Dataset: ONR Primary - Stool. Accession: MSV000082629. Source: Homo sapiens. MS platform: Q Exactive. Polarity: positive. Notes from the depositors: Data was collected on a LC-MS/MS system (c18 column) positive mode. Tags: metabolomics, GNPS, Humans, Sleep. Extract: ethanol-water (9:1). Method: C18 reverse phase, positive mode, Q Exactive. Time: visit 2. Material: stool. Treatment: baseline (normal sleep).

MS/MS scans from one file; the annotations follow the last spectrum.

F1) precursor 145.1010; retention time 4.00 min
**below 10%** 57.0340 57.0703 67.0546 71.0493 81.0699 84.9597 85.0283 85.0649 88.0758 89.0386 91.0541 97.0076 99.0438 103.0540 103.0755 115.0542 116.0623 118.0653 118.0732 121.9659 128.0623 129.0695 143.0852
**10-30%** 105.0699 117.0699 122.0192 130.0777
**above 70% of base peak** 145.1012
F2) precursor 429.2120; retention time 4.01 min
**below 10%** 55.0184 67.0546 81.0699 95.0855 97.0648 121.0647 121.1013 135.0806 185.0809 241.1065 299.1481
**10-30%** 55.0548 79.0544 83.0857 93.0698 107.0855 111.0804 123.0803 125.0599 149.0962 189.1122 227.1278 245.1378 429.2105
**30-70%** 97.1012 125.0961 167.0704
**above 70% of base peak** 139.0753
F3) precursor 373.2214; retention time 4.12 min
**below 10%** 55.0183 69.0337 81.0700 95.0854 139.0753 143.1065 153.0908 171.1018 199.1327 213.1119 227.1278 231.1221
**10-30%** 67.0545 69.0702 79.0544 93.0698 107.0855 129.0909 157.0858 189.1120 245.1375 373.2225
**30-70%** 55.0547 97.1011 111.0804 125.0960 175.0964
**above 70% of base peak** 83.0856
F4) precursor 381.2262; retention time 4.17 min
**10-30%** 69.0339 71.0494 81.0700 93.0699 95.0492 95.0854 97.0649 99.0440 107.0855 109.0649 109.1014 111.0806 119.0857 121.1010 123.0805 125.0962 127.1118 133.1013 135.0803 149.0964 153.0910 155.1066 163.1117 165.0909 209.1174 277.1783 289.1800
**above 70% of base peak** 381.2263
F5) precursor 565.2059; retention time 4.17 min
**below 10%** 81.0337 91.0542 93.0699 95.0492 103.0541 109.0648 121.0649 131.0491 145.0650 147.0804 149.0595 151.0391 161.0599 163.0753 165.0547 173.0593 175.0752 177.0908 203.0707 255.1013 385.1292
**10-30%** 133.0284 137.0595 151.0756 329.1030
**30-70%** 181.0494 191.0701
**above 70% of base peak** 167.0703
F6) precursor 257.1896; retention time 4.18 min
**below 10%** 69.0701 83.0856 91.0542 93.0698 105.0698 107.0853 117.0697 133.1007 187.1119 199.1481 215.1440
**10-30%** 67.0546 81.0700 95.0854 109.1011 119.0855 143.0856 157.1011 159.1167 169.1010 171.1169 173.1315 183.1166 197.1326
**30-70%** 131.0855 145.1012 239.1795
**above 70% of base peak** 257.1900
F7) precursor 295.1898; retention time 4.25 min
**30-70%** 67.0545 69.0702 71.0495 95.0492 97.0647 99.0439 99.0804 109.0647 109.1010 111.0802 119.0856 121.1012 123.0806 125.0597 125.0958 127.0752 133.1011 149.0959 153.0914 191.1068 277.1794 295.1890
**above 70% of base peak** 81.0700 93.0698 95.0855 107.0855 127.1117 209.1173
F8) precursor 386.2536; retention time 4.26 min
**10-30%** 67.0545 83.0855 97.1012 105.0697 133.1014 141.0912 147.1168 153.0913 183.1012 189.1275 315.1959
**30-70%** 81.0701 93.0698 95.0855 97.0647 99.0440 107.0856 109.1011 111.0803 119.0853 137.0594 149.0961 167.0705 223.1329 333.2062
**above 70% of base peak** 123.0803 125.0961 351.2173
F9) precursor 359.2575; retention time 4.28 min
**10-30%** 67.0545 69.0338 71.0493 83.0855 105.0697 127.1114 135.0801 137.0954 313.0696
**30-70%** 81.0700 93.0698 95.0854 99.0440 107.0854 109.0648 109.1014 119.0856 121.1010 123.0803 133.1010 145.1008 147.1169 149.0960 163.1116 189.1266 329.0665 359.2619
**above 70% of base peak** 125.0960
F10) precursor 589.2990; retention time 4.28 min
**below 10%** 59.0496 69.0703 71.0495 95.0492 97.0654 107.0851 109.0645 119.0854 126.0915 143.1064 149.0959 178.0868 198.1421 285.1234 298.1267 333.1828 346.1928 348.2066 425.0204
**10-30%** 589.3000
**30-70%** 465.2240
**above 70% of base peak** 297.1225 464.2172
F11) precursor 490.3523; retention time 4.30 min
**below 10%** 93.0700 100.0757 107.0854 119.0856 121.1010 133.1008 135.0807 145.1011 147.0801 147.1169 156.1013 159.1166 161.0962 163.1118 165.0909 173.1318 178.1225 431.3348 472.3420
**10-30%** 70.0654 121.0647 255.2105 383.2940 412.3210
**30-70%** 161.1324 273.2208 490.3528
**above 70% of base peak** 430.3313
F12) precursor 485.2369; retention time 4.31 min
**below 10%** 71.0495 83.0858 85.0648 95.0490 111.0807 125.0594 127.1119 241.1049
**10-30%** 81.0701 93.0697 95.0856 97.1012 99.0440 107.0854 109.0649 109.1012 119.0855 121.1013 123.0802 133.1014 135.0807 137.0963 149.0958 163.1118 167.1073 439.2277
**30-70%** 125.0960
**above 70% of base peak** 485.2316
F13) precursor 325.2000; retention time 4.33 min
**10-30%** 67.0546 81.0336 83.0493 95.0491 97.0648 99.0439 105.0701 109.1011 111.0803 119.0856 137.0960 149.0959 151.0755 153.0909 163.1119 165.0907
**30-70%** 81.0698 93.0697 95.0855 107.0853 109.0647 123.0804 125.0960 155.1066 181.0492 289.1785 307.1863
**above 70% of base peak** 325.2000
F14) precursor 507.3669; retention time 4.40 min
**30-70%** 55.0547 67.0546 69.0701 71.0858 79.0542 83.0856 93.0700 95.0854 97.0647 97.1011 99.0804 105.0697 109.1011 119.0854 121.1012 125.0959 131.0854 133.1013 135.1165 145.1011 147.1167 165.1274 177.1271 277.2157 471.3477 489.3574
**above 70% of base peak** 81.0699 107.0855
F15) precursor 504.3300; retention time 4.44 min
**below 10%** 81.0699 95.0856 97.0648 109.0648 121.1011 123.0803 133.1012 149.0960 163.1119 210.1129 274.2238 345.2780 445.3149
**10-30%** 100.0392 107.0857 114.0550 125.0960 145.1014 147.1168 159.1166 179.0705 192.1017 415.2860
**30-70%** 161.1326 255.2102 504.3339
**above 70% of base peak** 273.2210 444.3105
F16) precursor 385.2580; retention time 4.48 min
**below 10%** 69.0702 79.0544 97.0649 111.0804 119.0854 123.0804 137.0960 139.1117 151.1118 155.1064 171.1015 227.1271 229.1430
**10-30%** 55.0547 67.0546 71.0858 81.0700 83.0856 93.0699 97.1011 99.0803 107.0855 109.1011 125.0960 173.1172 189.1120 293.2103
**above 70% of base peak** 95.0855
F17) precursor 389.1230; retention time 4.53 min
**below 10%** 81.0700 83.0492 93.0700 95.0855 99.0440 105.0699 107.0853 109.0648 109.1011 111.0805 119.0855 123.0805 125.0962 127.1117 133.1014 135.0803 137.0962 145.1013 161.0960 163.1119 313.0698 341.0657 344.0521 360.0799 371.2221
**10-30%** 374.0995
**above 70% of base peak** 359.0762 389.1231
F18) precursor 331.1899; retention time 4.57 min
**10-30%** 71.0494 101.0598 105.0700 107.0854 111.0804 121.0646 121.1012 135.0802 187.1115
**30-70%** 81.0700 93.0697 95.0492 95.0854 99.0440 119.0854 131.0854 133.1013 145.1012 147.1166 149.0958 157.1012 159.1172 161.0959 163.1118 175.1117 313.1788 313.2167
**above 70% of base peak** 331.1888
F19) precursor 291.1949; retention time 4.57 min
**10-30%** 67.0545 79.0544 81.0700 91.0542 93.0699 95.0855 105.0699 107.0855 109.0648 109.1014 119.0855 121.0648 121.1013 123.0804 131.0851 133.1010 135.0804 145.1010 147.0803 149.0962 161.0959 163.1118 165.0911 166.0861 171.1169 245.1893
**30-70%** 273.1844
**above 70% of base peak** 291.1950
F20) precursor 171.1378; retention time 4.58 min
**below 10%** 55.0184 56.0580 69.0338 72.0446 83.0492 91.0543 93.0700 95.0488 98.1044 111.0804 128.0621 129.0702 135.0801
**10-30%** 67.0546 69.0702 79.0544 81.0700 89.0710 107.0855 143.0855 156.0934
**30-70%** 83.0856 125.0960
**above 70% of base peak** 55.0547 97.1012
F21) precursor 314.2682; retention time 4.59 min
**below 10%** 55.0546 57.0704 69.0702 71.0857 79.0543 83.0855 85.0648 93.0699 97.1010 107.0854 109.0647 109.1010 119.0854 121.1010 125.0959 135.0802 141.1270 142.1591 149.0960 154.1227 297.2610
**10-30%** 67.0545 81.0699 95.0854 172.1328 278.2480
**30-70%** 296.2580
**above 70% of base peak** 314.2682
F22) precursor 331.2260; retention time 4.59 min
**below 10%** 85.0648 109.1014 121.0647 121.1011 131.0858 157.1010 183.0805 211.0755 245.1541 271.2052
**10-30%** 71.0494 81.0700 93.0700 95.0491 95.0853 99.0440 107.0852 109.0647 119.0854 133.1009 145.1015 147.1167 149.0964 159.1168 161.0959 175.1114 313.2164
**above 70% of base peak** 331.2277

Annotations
F1 (145.1010): The ion is C11H13+. (p = 1.00).
Candidates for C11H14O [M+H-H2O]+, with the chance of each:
4-methyl-1,2,3,4-tetrahydronaphthalen-1-ol, CC1CCC(O)c2ccccc21, p=4%
1-methyl-3,4-dihydro-2H-naphthalen-1-ol, CC1(O)CCCc2ccccc21, p=4%
2,2-dimethyl-1,3-dihydroinden-1-ol, CC1(C)Cc2ccccc2C1O, p=3%
none of these, p=89%
Peak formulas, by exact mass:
145.1012 = precursor
130.0777 = C10H10+•
129.0695 = C10H9+ loss of CH4
117.0699 = C9H9+ loss of C2H4
115.0542 = C9H7+ loss of C2H6
105.0699 = C8H9+ loss of C3H4
103.0540 = C8H7+ loss of C3H6
91.0541 = C7H7+ loss of C4H6
89.0386 = C7H5+ loss of C4H8
F2 (429.2120): The ion is C21H33O9+.
Peak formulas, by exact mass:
429.2105 = precursor
299.1481 = C15H23O6+
245.1378 = C12H21O5+
241.1065 = C12H17O5+
227.1278 = C12H19O4+
189.1122 = C9H17O4+
185.0809 = C9H13O4+
167.0704 = C9H11O3+
149.0962 = C10H13O+
139.0753 = C8H11O2+
135.0806 = C9H11O+
125.0961 = C8H13O+
125.0599 = C7H9O2+
123.0803 = C8H11O+
121.0647 = C8H9O+
111.0804 = C7H11O+
107.0855 = C8H11+
97.1012 = C7H13+
97.0648 = C6H9O+
95.0855 = C7H11+
93.0698 = C7H9+
83.0857 = C6H11+
81.0699 = C6H9+
79.0544 = C6H7+
67.0546 = C5H7+
55.0548 = C4H7+
55.0184 = C3H3O+
F3 (373.2214): Best ion formula, uncertain: C19H33O7+.
Peak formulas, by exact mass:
373.2225 = precursor
245.1375 = C12H21O5+
213.1119 = C11H17O4+
189.1120 = C9H17O4+
175.0964 = C8H15O4+
171.1018 = C9H15O3+
157.0858 = C8H13O3+
143.1065 = C8H15O2+
139.0753 = C8H11O2+
129.0909 = C7H13O2+
125.0960 = C8H13O+
111.0804 = C7H11O+
107.0855 = C8H11+
97.1011 = C7H13+
95.0854 = C7H11+
93.0698 = C7H9+
83.0856 = C6H11+
81.0700 = C6H9+
79.0544 = C6H7+
69.0702 = C5H9+
67.0545 = C5H7+
55.0547 = C4H7+
55.0183 = C3H3O+
F4 (381.2262): Best ion formula, uncertain: C21H33O6+. (p = 0.64).
Peak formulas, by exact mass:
381.2263 = precursor
289.1800 = C18H25O3+ loss of C3H8O3
209.1174 = C12H17O3+
165.0909 = C10H13O2+
163.1117 = C11H15O+
155.1066 = C9H15O2+
153.0910 = C9H13O2+
149.0964 = C10H13O+
135.0803 = C9H11O+
133.1013 = C10H13+
127.1118 = C8H15O+
125.0962 = C8H13O+
123.0805 = C8H11O+
119.0857 = C9H11+
111.0806 = C7H11O+
109.1014 = C8H13+
109.0649 = C7H9O+
107.0855 = C8H11+
99.0440 = C5H7O2+
97.0649 = C6H9O+
95.0854 = C7H11+
95.0492 = C6H7O+
93.0699 = C7H9+
81.0700 = C6H9+
71.0494 = C4H7O+
69.0339 = C4H5O+
F5 (565.2059): The ion is C31H33O10+.
Peak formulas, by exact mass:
329.1030 = C18H17O6+
203.0707 = C12H11O3+
191.0701 = C11H11O3+
181.0494 = C9H9O4+
175.0752 = C11H11O2+
173.0593 = C11H9O2+
167.0703 = C9H11O3+
165.0547 = C9H9O3+
163.0753 = C10H11O2+
151.0756 = C9H11O2+
149.0595 = C9H9O2+
145.0650 = C10H9O+
137.0595 = C8H9O2+
133.0284 = C8H5O2+
131.0491 = C9H7O+
121.0649 = C8H9O+
103.0541 = C8H7+
91.0542 = C7H7+
F6 (257.1896): The ion is C18H25O+.
Peak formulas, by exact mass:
257.1900 = precursor
239.1795 = C18H23+ loss of H2O
215.1440 = C15H19O+ loss of C3H6
199.1481 = C15H19+ loss of C3H6O
197.1326 = C15H17+ loss of C3H8O
187.1119 = C13H15O+ loss of C5H10
183.1166 = C14H15+ loss of C4H10O
173.1315 = C13H17+ loss of C5H8O
171.1169 = C13H15+ loss of C5H10O
169.1010 = C13H13+ loss of C5H12O
159.1167 = C12H15+ loss of C6H10O
157.1011 = C12H13+
145.1012 = C11H13+
143.0856 = C11H11+
133.1007 = C10H13+
131.0855 = C10H11+
119.0855 = C9H11+
117.0697 = C9H9+
109.1011 = C8H13+
107.0853 = C8H11+
105.0698 = C8H9+
95.0854 = C7H11+
93.0698 = C7H9+
91.0542 = C7H7+
83.0856 = C6H11+
81.0700 = C6H9+
69.0701 = C5H9+
67.0546 = C5H7+
F7 (295.1898): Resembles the [M+H-H2O]+ spectrum of FA 18:3;O2 (m/z 293.2111); the precursor differs by +O -CH2. 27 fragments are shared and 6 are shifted. That gives C17H27O4+. The formula is firmer than the structure.
Peak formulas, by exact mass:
295.1890 = precursor
277.1794 = C17H25O3+ loss of H2O
153.0914 = C9H13O2+
149.0959 = C10H13O+
133.1011 = C10H13+
127.0752 = C7H11O2+
125.0958 = C8H13O+
125.0597 = C7H9O2+
123.0806 = C8H11O+
119.0856 = C9H11+
111.0802 = C7H11O+
109.1010 = C8H13+
109.0647 = C7H9O+
107.0855 = C8H11+
99.0804 = C6H11O+
99.0439 = C5H7O2+
97.0647 = C6H9O+
95.0855 = C7H11+
95.0492 = C6H7O+
93.0698 = C7H9+
81.0700 = C6H9+
71.0495 = C4H7O+
69.0702 = C5H9+
67.0545 = C5H7+
F8 (386.2536): Ion C20H36NO6+, likely [M+NH4]+ of C20H32O6; structure open. (p = 0.92).
Peak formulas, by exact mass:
351.2173 = C20H31O5+ loss of H2O + NH3
333.2062 = C20H29O4+ loss of 2 H2O + NH3
315.1959 = C20H27O3+ loss of H9NO3
223.1329 = C13H19O3+
189.1275 = C13H17O+
183.1012 = C10H15O3+
167.0705 = C9H11O3+
153.0913 = C9H13O2+
149.0961 = C10H13O+
147.1168 = C11H15+
141.0912 = C8H13O2+
137.0594 = C8H9O2+
133.1014 = C10H13+
125.0961 = C8H13O+
123.0803 = C8H11O+
119.0853 = C9H11+
111.0803 = C7H11O+
109.1011 = C8H13+
107.0856 = C8H11+
105.0697 = C8H9+
99.0440 = C5H7O2+
97.1012 = C7H13+
97.0647 = C6H9O+
95.0855 = C7H11+
93.0698 = C7H9+
83.0855 = C6H11+
81.0701 = C6H9+
67.0545 = C5H7+
F9 (359.2575): Best ion formula, uncertain: C23H35O3+. (p = 0.78).
Peak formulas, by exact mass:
359.2619 = precursor
189.1266 = C13H17O+
163.1116 = C11H15O+
149.0960 = C10H13O+
147.1169 = C11H15+
145.1008 = C11H13+
137.0954 = C9H13O+
135.0801 = C9H11O+
133.1010 = C10H13+
127.1114 = C8H15O+
125.0960 = C8H13O+
123.0803 = C8H11O+
119.0856 = C9H11+
109.1014 = C8H13+
109.0648 = C7H9O+
107.0854 = C8H11+
105.0697 = C8H9+
99.0440 = C5H7O2+
95.0854 = C7H11+
93.0698 = C7H9+
83.0855 = C6H11+
81.0700 = C6H9+
71.0493 = C4H7O+
69.0338 = C4H5O+
67.0545 = C5H7+
F10 (589.2990): Ion C33H41N4O6+, likely [M+H]+ of C33H40N4O6; structure open. Likely class: Tetrapyrroles and derivatives. (p = 0.93).
Candidates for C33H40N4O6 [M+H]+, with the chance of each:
CCC1=C(C)C(C=c2[nH]c(=Cc3[nH]c(CC4NC(=O)C(C)=C4CC)c(C)c3CCC(=O)O)c(CCC(=O)O)c2C)=NC1=O, p=30%
none of these, p=70%
Peak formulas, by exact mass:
589.3000 = precursor
464.2172 = C26H30N3O5+
348.2066 = C22H26N3O+
297.1225 = C17H17N2O3+
143.1064 = C8H15O2+
126.0915 = C7H12NO+
119.0854 = C9H11+
107.0851 = C8H11+
95.0492 = C6H7O+
71.0495 = C4H7O+
F11 (490.3523): The ion is C29H48NO5+.
Peak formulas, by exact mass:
490.3528 = precursor
472.3420 = C29H46NO4+ loss of H2O
430.3313 = C27H44NO3+ loss of C2H4O2
412.3210 = C27H42NO2+ loss of C2H6O3
383.2940 = C26H39O2+
273.2208 = C19H29O+
255.2105 = C19H27+
178.1225 = C11H16NO+
173.1318 = C13H17+
165.0909 = C10H13O2+
163.1118 = C11H15O+
161.1324 = C12H17+
161.0962 = C11H13O+
159.1166 = C12H15+
156.1013 = C8H14NO2+
147.1169 = C11H15+
147.0801 = C10H11O+
145.1011 = C11H13+
135.0807 = C9H11O+
133.1008 = C10H13+
121.0647 = C8H9O+
107.0854 = C8H11+
100.0757 = C5H10NO+
93.0700 = C7H9+
70.0654 = C4H8N+
F12 (485.2369): No annotation.
F13 (325.2000): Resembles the [M+H-H2O]+ spectrum of FA 18:3;O2 (m/z 293.2111); the precursor differs by +O2. (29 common, 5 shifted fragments) That gives C18H29O5+. Probably two more oxygens; the site is not known. The formula is firmer than the structure.
Peak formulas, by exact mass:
325.2000 = precursor
165.0907 = C10H13O2+
163.1119 = C11H15O+
155.1066 = C9H15O2+
153.0909 = C9H13O2+
151.0755 = C9H11O2+
149.0959 = C10H13O+
137.0960 = C9H13O+
125.0960 = C8H13O+
123.0804 = C8H11O+
119.0856 = C9H11+
111.0803 = C7H11O+
109.1011 = C8H13+
109.0647 = C7H9O+
107.0853 = C8H11+
105.0701 = C8H9+
99.0439 = C5H7O2+
97.0648 = C6H9O+
95.0855 = C7H11+
95.0491 = C6H7O+
93.0697 = C7H9+
83.0493 = C5H7O+
81.0698 = C6H9+
81.0336 = C5H5O+
67.0546 = C5H7+
F14 (507.3669): The ion is C30H51O6+. (p = 0.99).
Peak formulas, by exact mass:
489.3574 = C30H49O5+ loss of H2O
471.3477 = C30H47O4+ loss of 2 H2O
277.2157 = C18H29O2+
177.1271 = C12H17O+
165.1274 = C11H17O+
147.1167 = C11H15+
145.1011 = C11H13+
135.1165 = C10H15+
133.1013 = C10H13+
131.0854 = C10H11+
125.0959 = C8H13O+
119.0854 = C9H11+
109.1011 = C8H13+
107.0855 = C8H11+
105.0697 = C8H9+
99.0804 = C6H11O+
97.1011 = C7H13+
97.0647 = C6H9O+
95.0854 = C7H11+
93.0700 = C7H9+
83.0856 = C6H11+
81.0699 = C6H9+
79.0542 = C6H7+
71.0858 = C5H11+
69.0701 = C5H9+
67.0546 = C5H7+
55.0547 = C4H7+
F15 (504.3300): Ion C29H46NO6+, likely [M+H]+ of C29H45NO6; structure open. Likely class: Steroids and steroid derivatives. (p = 0.93).
Candidates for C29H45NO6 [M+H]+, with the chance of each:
CC(=O)OC1CC(C(=O)O)CNC12OC1CC3C4CCC5CC(O)CCC5(C)C4CCC3(C)C1C2C (in silico), p=11%
none of these, p=89%
Peak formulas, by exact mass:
504.3339 = precursor
444.3105 = C27H42NO4+ loss of C2H4O2
415.2860 = C29H37NO+•
345.2780 = C23H37O2+
273.2210 = C19H29O+
255.2102 = C19H27+
210.1129 = C11H16NO3+
192.1017 = C11H14NO2+
179.0705 = C10H11O3+
163.1119 = C11H15O+
161.1326 = C12H17+
159.1166 = C12H15+
149.0960 = C10H13O+
147.1168 = C11H15+
145.1014 = C11H13+
133.1012 = C10H13+
125.0960 = C8H13O+
123.0803 = C8H11O+
114.0550 = C5H8NO2+
109.0648 = C7H9O+
107.0857 = C8H11+
100.0392 = C4H6NO2+
97.0648 = C6H9O+
95.0856 = C7H11+
81.0699 = C6H9+
F16 (385.2580): Best ion formula, uncertain: C21H37O6+.
Peak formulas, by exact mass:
293.2103 = C18H29O3+ loss of C3H8O3
229.1430 = C12H21O4+
227.1271 = C12H19O4+
189.1120 = C9H17O4+
173.1172 = C9H17O3+
171.1015 = C9H15O3+
155.1064 = C9H15O2+
151.1118 = C10H15O+
139.1117 = C9H15O+
137.0960 = C9H13O+
125.0960 = C8H13O+
123.0804 = C8H11O+
119.0854 = C9H11+
111.0804 = C7H11O+
109.1011 = C8H13+
107.0855 = C8H11+
99.0803 = C6H11O+
97.1011 = C7H13+
97.0649 = C6H9O+
95.0855 = C7H11+
93.0699 = C7H9+
83.0856 = C6H11+
81.0700 = C6H9+
79.0544 = C6H7+
71.0858 = C5H11+
69.0702 = C5H9+
67.0546 = C5H7+
55.0547 = C4H7+
F17 (389.1230): Ion C20H21O8+, likely [M+H]+ of C20H20O8; structure open. Likely class: Flavonoids. (p = 1.00).
Candidates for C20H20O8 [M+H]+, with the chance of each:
5-Demethylnobiletin, COc1ccc(-c2cc(=O)c3c(O)c(OC)c(OC)c(OC)c3o2)cc1OC, p=14%
none of these, p=86%
Peak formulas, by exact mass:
389.1231 = precursor
374.0995 = C19H18O8+•
359.0762 = C18H15O8+ loss of C2H6
341.0657 = C18H13O7+ loss of C2H8O
313.0698 = C17H13O6+ loss of C3H8O2
163.1119 = C11H15O+
161.0960 = C11H13O+
145.1013 = C11H13+
137.0962 = C9H13O+
135.0803 = C9H11O+
133.1014 = C10H13+
127.1117 = C8H15O+
125.0962 = C8H13O+
123.0805 = C8H11O+
119.0855 = C9H11+
111.0805 = C7H11O+
109.1011 = C8H13+
109.0648 = C7H9O+
107.0853 = C8H11+
105.0699 = C8H9+
99.0440 = C5H7O2+
95.0855 = C7H11+
93.0700 = C7H9+
83.0492 = C5H7O+
81.0700 = C6H9+
F18 (331.1899): The ion is C20H27O4+. (p = 1.00).
Peak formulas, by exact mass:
331.1888 = precursor
313.1788 = C20H25O3+ loss of H2O
187.1115 = C13H15O+
175.1117 = C12H15O+
163.1118 = C11H15O+
161.0959 = C11H13O+
159.1172 = C12H15+
157.1012 = C12H13+
149.0958 = C10H13O+
147.1166 = C11H15+
145.1012 = C11H13+
135.0802 = C9H11O+
133.1013 = C10H13+
131.0854 = C10H11+
121.0646 = C8H9O+
119.0854 = C9H11+
111.0804 = C7H11O+
107.0854 = C8H11+
105.0700 = C8H9+
101.0598 = C5H9O2+
99.0440 = C5H7O2+
95.0854 = C7H11+
95.0492 = C6H7O+
93.0697 = C7H9+
81.0700 = C6H9+
71.0494 = C4H7O+
F19 (291.1949): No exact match. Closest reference: FA 18:4;O ([M+H-H2O]+ 275.2006), shifted by +15.9949 (+O). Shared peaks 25, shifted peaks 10. Ion formula C18H27O3+. Likely change: an extra oxygen (hydroxylated or oxidized form). The formula is firmer than the structure.
Peak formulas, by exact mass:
291.1950 = precursor
273.1844 = C18H25O2+ loss of H2O
245.1893 = C17H25O+ loss of CH2O2
171.1169 = C13H15+
165.0911 = C10H13O2+
163.1118 = C11H15O+
161.0959 = C11H13O+
149.0962 = C10H13O+
147.0803 = C10H11O+
145.1010 = C11H13+
135.0804 = C9H11O+
133.1010 = C10H13+
131.0851 = C10H11+
123.0804 = C8H11O+
121.0648 = C8H9O+
119.0855 = C9H11+
109.1014 = C8H13+
109.0648 = C7H9O+
107.0855 = C8H11+
105.0699 = C8H9+
95.0855 = C7H11+
93.0699 = C7H9+
91.0542 = C7H7+
81.0700 = C6H9+
79.0544 = C6H7+
67.0545 = C5H7+
F20 (171.1378): The ion is C10H19O2+. (p = 1.00).
Peak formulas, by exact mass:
125.0960 = C8H13O+ loss of C2H6O
107.0855 = C8H11+ loss of C2H8O2
97.1012 = C7H13+ loss of C3H6O2
93.0700 = C7H9+ loss of C3H10O2
83.0856 = C6H11+ loss of C4H8O2
83.0492 = C5H7O+ loss of C5H12O
81.0700 = C6H9+ loss of C4H10O2
79.0544 = C6H7+ loss of C4H12O2
69.0702 = C5H9+
69.0338 = C4H5O+
67.0546 = C5H7+
55.0547 = C4H7+
55.0184 = C3H3O+
F21 (314.2682): The ion is C18H36NO3+. (p = 0.99).
Peak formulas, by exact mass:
314.2682 = precursor
296.2580 = C18H34NO2+ loss of H2O
278.2480 = C18H32NO+ loss of 2 H2O
172.1328 = C9H18NO2+
154.1227 = C9H16NO+
149.0960 = C10H13O+
142.1591 = C9H20N+
141.1270 = C9H17O+
135.0802 = C9H11O+
125.0959 = C8H13O+
119.0854 = C9H11+
109.1010 = C8H13+
109.0647 = C7H9O+
107.0854 = C8H11+
97.1010 = C7H13+
95.0854 = C7H11+
93.0699 = C7H9+
85.0648 = C5H9O+
83.0855 = C6H11+
81.0699 = C6H9+
79.0543 = C6H7+
71.0857 = C5H11+
69.0702 = C5H9+
67.0545 = C5H7+
57.0704 = C4H9+
55.0546 = C4H7+
F22 (331.2260): The ion is C21H31O3+.
Peak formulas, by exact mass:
331.2277 = precursor
313.2164 = C21H29O2+ loss of H2O
271.2052 = C19H27O+ loss of C2H4O2
245.1541 = C16H21O2+ loss of C5H10O
175.1114 = C12H15O+
161.0959 = C11H13O+
159.1168 = C12H15+
157.1010 = C12H13+
149.0964 = C10H13O+
147.1167 = C11H15+
145.1015 = C11H13+
133.1009 = C10H13+
131.0858 = C10H11+
121.0647 = C8H9O+
119.0854 = C9H11+
109.1014 = C8H13+
109.0647 = C7H9O+
107.0852 = C8H11+
99.0440 = C5H7O2+
95.0853 = C7H11+
95.0491 = C6H7O+
93.0700 = C7H9+
85.0648 = C5H9O+
81.0700 = C6H9+
71.0494 = C4H7O+
